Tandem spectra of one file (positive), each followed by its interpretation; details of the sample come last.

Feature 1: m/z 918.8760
918.874 : 626 (precursor);
901.855 : 169;
673.648 : 172 (C45H85O3+);
647.631 : 395 (C43H83O3+);
645.616 : 446;
631.560 : 34;
621.611 : 34;
619.599 : 1000 (C41H79O3+);
603.532 : 84;
591.566 : 92 (C39H75O3+);
577.515 : 59;
575.504 : 36;
549.484 : 86 (C35H65O4+)
Call: Level 3: C59H112O5 | [M+NH4]+ | TG O-56:2 or isomer. Only the total of carbons and double bonds is known. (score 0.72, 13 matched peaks). RT 11.3 min.

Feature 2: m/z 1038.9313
1038.936 : 1000 (precursor);
1021.910 : 147 (C67H121O6+ loss of NH3);
743.697 : 21;
741.675 : 63 (C49H89O4+);
739.661 : 81 (C49H87O4+);
715.663 : 47 (C47H87O4+);
689.640 : 105 (C45H85O4+);
687.618 : 18;
661.614 : 14 (C43H81O4+);
653.544 : 65;
649.615 : 14 (C42H81O4+);
625.514 : 22 (C41H69O4+);
601.517 : 17 (C39H69O4+);
599.501 : 23 (C39H67O4+)
Call: C67H124NO6+; most likely C67H120O6 as [M+NH4]+. No structure assigned. RT 11.3 min.

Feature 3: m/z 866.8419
849.818 : 100;
621.615 : 500 (C41H81O3+);
612.606 : 121;
610.592 : 71;
593.583 : 1000 (C39H77O3+);
592.534 : 75;
586.588 : 146;
584.574 : 181;
579.528 : 189;
566.514 : 83;
565.546 : 290;
551.498 : 77;
264.269 : 129 (C18H34N+);
262.253 : 398 (C18H32N+)
Call: Composition C55H112NO5+; not identified further. Class: Glycerolipids. RT 11.4 min.

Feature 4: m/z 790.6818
790.689 : 1000 (precursor);
605.539 : 120;
601.534 : 54;
601.515 : 37 (C39H69O4+);
575.490 : 72;
573.460 : 53;
547.471 : 61 (C35H63O4+);
545.449 : 59;
519.453 : 57;
519.432 : 90;
517.422 : 86 (C33H57O4+);
495.433 : 35;
493.421 : 190 (C31H57O4+);
491.410 : 148 (C31H55O4+)
Call: Composition C49H92NO6+; not identified further. Class: Glycerolipids. RT 11.5 min.

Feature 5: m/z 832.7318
832.737 : 1000 (precursor);
815.666 : 43;
601.525 : 29;
589.525 : 46;
587.495 : 63;
575.493 : 207;
573.487 : 162 (C37H65O4+);
561.486 : 95 (C36H65O4+);
561.467 : 49;
559.480 : 53;
547.473 : 110 (C35H63O4+);
545.459 : 30 (C35H61O4+);
535.471 : 168 (C34H63O4+);
533.456 : 106 (C34H61O4+)
Call: Composition C52H98NO6+; not identified further. RT 11.6 min.

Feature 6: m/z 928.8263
928.826 : 1000 (precursor);
911.797 : 84;
655.549 : 8;
631.560 : 152 (C41H75O4+);
630.554 : 10;
629.546 : 260 (C41H73O4+);
628.528 : 16 (C40H70NO4+);
627.535 : 29 (C41H71O4+);
605.547 : 22 (C39H73O4+);
603.534 : 91 (C39H71O4+);
601.515 : 161 (C39H69O4+);
599.503 : 21 (C39H67O4+)
Call: Composition C59H110NO6+; not identified further. RT 11.6 min.

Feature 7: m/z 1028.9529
1028.952 : 1000 (precursor);
1011.927 : 38 (C66H123O6+ loss of NH3);
755.690 : 9;
731.687 : 231 (C48H91O4+);
729.672 : 227 (C48H89O4+);
727.660 : 7;
715.651 : 13;
703.652 : 26;
701.635 : 34;
629.543 : 49;
615.535 : 11 (C40H71O4+);
603.529 : 14;
601.516 : 204 (C39H69O4+);
575.504 : 7
Call: C66H126NO6+; most likely C66H122O6 as [M+NH4]+. No structure assigned. RT 11.7 min.

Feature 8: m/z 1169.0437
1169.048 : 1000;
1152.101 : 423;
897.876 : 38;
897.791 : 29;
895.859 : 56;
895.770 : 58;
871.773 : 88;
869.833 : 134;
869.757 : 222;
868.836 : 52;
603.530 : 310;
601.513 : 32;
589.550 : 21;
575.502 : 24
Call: Not annotated. RT 11.7 min.

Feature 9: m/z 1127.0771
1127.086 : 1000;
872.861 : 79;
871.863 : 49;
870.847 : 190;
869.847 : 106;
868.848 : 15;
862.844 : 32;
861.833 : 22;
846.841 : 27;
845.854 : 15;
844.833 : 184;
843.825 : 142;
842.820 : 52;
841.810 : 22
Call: Unassigned. RT 11.7 min.

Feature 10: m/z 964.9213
964.916 : 1000 (precursor);
882.751 : 61;
747.724 : 22 (C49H95O4+);
719.686 : 117 (C47H91O4+);
691.652 : 379;
665.637 : 19;
664.625 : 26;
663.623 : 125 (C43H83O4+);
635.589 : 22;
579.527 : 94;
551.502 : 106 (C35H67O4+);
523.467 : 63;
495.452 : 18 (C35H59O+)
Call: Level 4: C61H122NO6+. RT 11.8 min.

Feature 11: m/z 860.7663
860.765 : 1000 (precursor);
843.735 : 54;
603.543 : 14;
603.520 : 25;
601.515 : 154 (C39H69O4+);
589.519 : 78 (C38H69O4+);
587.498 : 109 (C38H67O4+);
578.524 : 10;
577.524 : 18 (C37H69O4+);
575.500 : 125 (C37H67O4+);
573.484 : 31 (C37H65O4+);
563.503 : 250 (C36H67O4+);
561.484 : 212 (C36H65O4+);
263.235 : 12 (C18H31O+)
Call: Composition C54H102NO6+; not identified further. RT 11.8 min.

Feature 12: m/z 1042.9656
1042.967 : 1000 (precursor);
1025.940 : 42 (C67H125O6+ loss of NH3);
771.717 : 15 (C51H95O4+);
769.701 : 15 (C51H93O4+);
745.703 : 259 (C49H93O4+);
743.688 : 261 (C49H91O4+);
717.669 : 20;
715.653 : 32;
687.626 : 9;
657.579 : 9;
629.548 : 45 (C41H73O4+);
603.532 : 15 (C39H71O4+);
601.516 : 226 (C39H69O4+);
575.503 : 13 (C37H67O4+)
Call: Ion formula probably C67H128NO6+. RT 11.8 min.

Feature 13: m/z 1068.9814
1068.983 : 1000 (precursor);
1051.955 : 68 (C69H127O6+ loss of NH3);
1033.938 : 9;
797.729 : 13;
795.717 : 9;
771.716 : 230 (C51H95O4+);
769.702 : 128 (C51H93O4+);
743.686 : 9 (C49H91O4+);
655.562 : 9 (C43H75O4+);
627.531 : 12 (C41H71O4+);
603.527 : 10;
601.518 : 91 (C39H69O4+);
599.501 : 53 (C39H67O4+);
573.487 : 11
Call: C69H130NO6+; most likely C69H126O6 as [M+NH4]+. No structure assigned. RT 11.9 min.

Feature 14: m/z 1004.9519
1004.950 : 1000 (precursor);
733.705 : 11;
731.688 : 129 (C48H91O4+);
717.669 : 33 (C47H89O4+);
705.671 : 298 (C46H89O4+);
703.656 : 203 (C46H87O4+);
689.641 : 12;
675.623 : 25 (C44H83O4+);
633.576 : 26 (C41H77O4+);
619.566 : 20 (C40H75O4+);
605.548 : 191 (C39H73O4+);
591.532 : 31 (C38H71O4+);
577.516 : 103 (C37H69O4+);
549.482 : 16
Call: Lipid: TG 61:1 (C64H122O6, [M+NH4]+). RT 11.9 min.

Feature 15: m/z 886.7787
886.782 : 1000 (precursor);
869.750 : 59;
603.526 : 17;
601.519 : 163 (C39H69O4+);
599.501 : 76 (C39H67O4+);
591.531 : 26 (C38H71O4+);
589.517 : 236 (C38H69O4+);
587.551 : 13;
587.501 : 149 (C38H67O4+);
575.505 : 13 (C37H67O4+);
573.487 : 14 (C37H65O4+);
563.504 : 13 (C36H67O4+);
263.240 : 7
Call: Composition C56H104NO6+; not identified further. RT 11.9 min.

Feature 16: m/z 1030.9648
1030.969 : 1000 (precursor);
1013.943 : 9;
759.722 : 39 (C50H95O4+);
757.702 : 83 (C50H93O4+);
733.697 : 135;
731.686 : 236 (C48H91O4+);
729.678 : 20 (C48H89O4+);
717.672 : 15 (C47H89O4+);
701.643 : 12 (C46H85O4+);
631.564 : 18 (C41H75O4+);
617.549 : 15 (C40H73O4+);
603.529 : 111;
575.499 : 113 (C37H67O4+);
547.471 : 9
Call: Composition C66H128NO6+; not identified further. RT 12.0 min.

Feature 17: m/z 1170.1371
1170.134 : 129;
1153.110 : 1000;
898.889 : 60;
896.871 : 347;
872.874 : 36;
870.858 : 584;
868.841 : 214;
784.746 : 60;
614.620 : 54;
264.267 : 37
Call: Unassigned. RT 12.1 min.

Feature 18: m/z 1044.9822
1044.985 : 1000 (precursor);
773.736 : 30 (C51H97O4+);
771.719 : 40 (C51H95O4+);
747.721 : 57 (C49H95O4+);
745.704 : 437 (C49H93O4+);
743.693 : 18 (C49H91O4+);
717.672 : 25 (C47H89O4+);
659.594 : 16;
631.563 : 34 (C41H75O4+);
603.533 : 216 (C39H71O4+);
575.503 : 49 (C37H67O4+)
Call: Ion formula probably C67H130NO6+. RT 12.1 min.

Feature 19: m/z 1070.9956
1071.000 : 1000 (precursor);
1053.976 : 35 (C69H129O6+ loss of NH3);
799.750 : 20 (C53H99O4+);
797.738 : 29 (C53H97O4+);
773.734 : 153 (C51H97O4+);
771.721 : 232 (C51H95O4+);
769.702 : 10 (C51H93O4+);
745.703 : 11 (C49H93O4+);
743.684 : 11;
685.612 : 12 (C45H81O4+);
629.546 : 17 (C41H73O4+);
603.533 : 55 (C39H71O4+);
601.513 : 122;
575.501 : 33
Call: Ion formula probably C69H132NO6+. RT 12.1 min.

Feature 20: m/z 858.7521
858.750 : 1000 (precursor);
841.730 : 39 (C54H97O6+ loss of NH3);
841.705 : 14;
602.516 : 31;
601.515 : 166 (C39H69O4+);
599.496 : 113;
587.505 : 51 (C38H67O4+);
585.478 : 17;
576.511 : 14;
575.506 : 22 (C37H67O4+);
573.486 : 52 (C37H65O4+);
563.498 : 36;
561.484 : 187 (C36H65O4+);
559.470 : 39 (C36H63O4+)
Call: Composition C54H100NO6+; not identified further. RT 12.2 min.

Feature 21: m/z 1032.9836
1032.983 : 1000 (precursor);
787.751 : 20 (C52H99O4+);
761.736 : 18 (C50H97O4+);
759.716 : 203 (C50H95O4+);
745.711 : 10;
733.700 : 261 (C48H93O4+);
731.689 : 48 (C48H91O4+);
703.659 : 16 (C46H87O4+);
633.585 : 16 (C41H77O4+);
605.547 : 39 (C39H73O4+);
591.533 : 8;
577.517 : 156 (C37H69O4+);
563.496 : 15;
549.486 : 28
Call: Ion formula probably C66H130NO6+. RT 12.3 min.

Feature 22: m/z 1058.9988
1058.998 : 1000 (precursor);
1041.974 : 12;
787.746 : 24;
785.733 : 46 (C52H97O4+);
761.733 : 64 (C50H97O4+);
759.718 : 357 (C50H95O4+);
757.701 : 24 (C50H93O4+);
603.531 : 169 (C39H71O4+);
589.516 : 12;
575.500 : 51
Call: Ion formula probably C68H132NO6+. RT 12.3 min.

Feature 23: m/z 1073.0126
1073.015 : 1000 (precursor);
801.766 : 17;
799.750 : 26 (C53H99O4+);
775.750 : 33 (C51H99O4+);
773.735 : 430 (C51H97O4+);
771.719 : 17;
603.532 : 212 (C39H71O4+);
575.502 : 25
Call: Ion formula probably C69H134NO6+. RT 12.5 min.

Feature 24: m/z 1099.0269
1099.030 : 1000 (precursor);
1082.000 : 38;
827.776 : 12;
825.768 : 12 (C55H101O4+);
801.760 : 240;
799.743 : 248;
629.550 : 14 (C41H73O4+);
603.533 : 11;
601.514 : 188;
575.499 : 11;
573.484 : 9
Call: Composition C71H136NO6+; not identified further. RT 12.6 min.

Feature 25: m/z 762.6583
577.514 : 1000;
575.501 : 925 (C37H67O4+);
573.491 : 498 (C37H65O4+);
547.469 : 344 (C35H63O4+);
519.434 : 293;
517.421 : 251 (C33H57O4+);
491.404 : 556;
491.379 : 421;
489.391 : 731 (C31H53O4+);
465.404 : 277;
465.388 : 515;
465.361 : 515 (C28H49O5+);
463.377 : 501 (C29H51O4+);
184.071 : 316
Call: Precursor ion composition C47H88NO6+; no structure assigned. RT 12.8 min.

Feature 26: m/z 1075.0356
1075.028 : 1000 (precursor);
1027.834 : 7;
801.764 : 91 (C53H101O4+);
775.749 : 209 (C51H99O4+);
773.734 : 101;
747.716 : 9;
745.704 : 21 (C49H93O4+);
717.670 : 27 (C47H89O4+);
689.640 : 98 (C45H85O4+);
661.608 : 28;
633.578 : 20 (C41H77O4+);
605.546 : 84 (C39H73O4+);
577.516 : 62
Call: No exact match. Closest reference: TG 60:1 ([M+NH4]+ 990.9423), shifted by +84.0939 (+C6H12). Formula C69H132O6, [M+NH4]+. The scaffold is a hypothesis. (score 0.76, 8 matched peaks). RT 12.8 min.

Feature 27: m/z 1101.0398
1101.046 : 1000 (precursor);
829.796 : 16;
827.779 : 42 (C55H103O4+);
803.781 : 21 (C53H103O4+);
801.764 : 409 (C53H101O4+);
799.747 : 15;
773.736 : 17 (C51H97O4+);
631.566 : 18 (C41H75O4+);
603.532 : 149;
577.515 : 24;
575.500 : 17
Call: Ion formula probably C71H138NO6+. RT 12.9 min.

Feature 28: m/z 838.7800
838.777 : 1000 (precursor);
593.548 : 28 (C38H73O4+);
579.530 : 96 (C37H71O4+);
578.519 : 23;
565.516 : 505 (C36H69O4+);
564.504 : 45;
551.502 : 192 (C35H67O4+);
539.493 : 32;
538.489 : 33;
537.485 : 120 (C34H65O4+)
Call: Level 3: TG 49:0 | C52H100O6 | [M+NH4]+. RT 13.2 min.

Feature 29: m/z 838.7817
838.779 : 1000 (precursor);
761.500 : 24;
593.547 : 29 (C38H73O4+);
579.531 : 105 (C37H71O4+);
565.516 : 606 (C36H69O4+);
551.500 : 244 (C35H67O4+);
537.485 : 141 (C34H65O4+)
Call: [M+NH4]+ of TG 49:0, C52H100O6 (rule-based lipid annotation). RT 17.0 min.

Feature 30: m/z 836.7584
836.763 : 1000 (precursor);
819.754 : 15;
591.528 : 40;
577.515 : 175 (C37H69O4+);
565.513 : 32;
564.507 : 13;
563.500 : 329 (C36H67O4+);
562.494 : 13;
551.501 : 40 (C35H67O4+);
549.487 : 67 (C35H65O4+);
537.485 : 230 (C34H65O4+)
Call: C52H102NO6+; most likely C52H98O6 as [M+NH4]+. No structure assigned. RT 17.5 min.

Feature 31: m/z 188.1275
188.128 : 541 (precursor);
173.080 : 98;
171.101 : 564 (C9H15O3+ loss of NH3);
171.062 : 130;
156.101 : 1000 (C8H14NO2+ loss of CH4O);
153.084 : 221;
135.079 : 289 (C9H11O+ loss of 2 H2O + NH3);
128.109 : 479;
125.100 : 56;
97.064 : 98 (C6H9O+ loss of C3H9NO2);
93.069 : 80 (C7H9+ loss of C2H9NO3);
91.056 : 95 (C7H7+ loss of C2H11NO3);
77.041 : 65;
72.048 : 355
Call: C9H18NO3+; most likely C9H17NO3 as [M+H]+. No structure assigned. RT 18.1 min.
Possible structures for C9H17NO3 [M+H]+ (probability): methyl 6-(dimethylamino)-6-oxohexanoate, COC(=O)CCCCC(=O)N(C)C, p=0.07 | 7-(dimethylamino)-7-oxoheptanoic acid, CN(C)C(=O)CCCCCC(=O)O, p=0.06 | methyl 5-(dimethylamino)-2-methyl-5-oxopentanoate, COC(=O)C(C)CCC(=O)N(C)C, p=0.05 | none of these, p=0.82

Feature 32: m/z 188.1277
188.129 : 661 (precursor);
171.103 : 231 (C9H15O3+ loss of NH3);
156.101 : 1000 (C8H14NO2+ loss of CH4O);
153.090 : 288 (C9H13O2+ loss of H2O + NH3);
135.082 : 115 (C9H11O+ loss of 2 H2O + NH3);
128.107 : 726 (C7H14NO+ loss of C2H4O2);
125.097 : 77 (C8H13O+ loss of CH5NO2);
93.073 : 33;
79.060 : 38;
72.047 : 460
Call: C9H18NO3+; most likely C9H17NO3 as [M+H]+. No structure assigned. RT 19.5 min.
Possible structures for C9H17NO3 [M+H]+ (probability): methyl 6-(dimethylamino)-6-oxohexanoate, COC(=O)CCCCC(=O)N(C)C, p=0.07 | 7-(dimethylamino)-7-oxoheptanoic acid, CN(C)C(=O)CCCCCC(=O)O, p=0.06 | methyl 5-(dimethylamino)-2-methyl-5-oxopentanoate, COC(=O)C(C)CCC(=O)N(C)C, p=0.05 | none of these, p=0.82

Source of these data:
Sample origin: Homo sapiens
Material: white adipose tissue
Time: 7 days
Method: positive ion mode
Dose: 1 uM
Data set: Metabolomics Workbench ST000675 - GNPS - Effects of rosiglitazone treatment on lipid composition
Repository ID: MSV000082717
